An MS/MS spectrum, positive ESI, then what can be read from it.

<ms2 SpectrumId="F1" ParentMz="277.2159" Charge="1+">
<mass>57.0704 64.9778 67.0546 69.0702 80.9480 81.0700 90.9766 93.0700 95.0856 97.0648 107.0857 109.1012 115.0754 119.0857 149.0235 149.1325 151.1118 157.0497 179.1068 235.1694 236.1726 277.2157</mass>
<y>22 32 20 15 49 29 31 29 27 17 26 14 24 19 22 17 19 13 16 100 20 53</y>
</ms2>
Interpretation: The ion is C18H29O2+. Estimated probability 0.99. Elutes at 5.7 min.
Fragment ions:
  57.0704 C4H9+
  67.0546 C5H7+
  69.0702 C5H9+
  81.0700 C6H9+ (C12H20O2 lost)
  93.0700 C7H9+ (C11H20O2 lost)
  95.0856 C7H11+ (C11H18O2 lost)
  97.0648 C6H9O+ (C12H20O lost)
  107.0857 C8H11+ (C10H18O2 lost)
  109.1012 C8H13+ (C10H16O2 lost)
  115.0754 C6H11O2+ (C12H18 lost)
  119.0857 C9H11+ (C9H18O2 lost)
  149.1325 C11H17+ (C7H12O2 lost)
  151.1118 C10H15O+ (C8H14O lost)
  179.1068 C11H15O2+ (C7H14 lost)
  235.1694 C15H23O2+ (C3H6 lost)
  277.2157 precursor
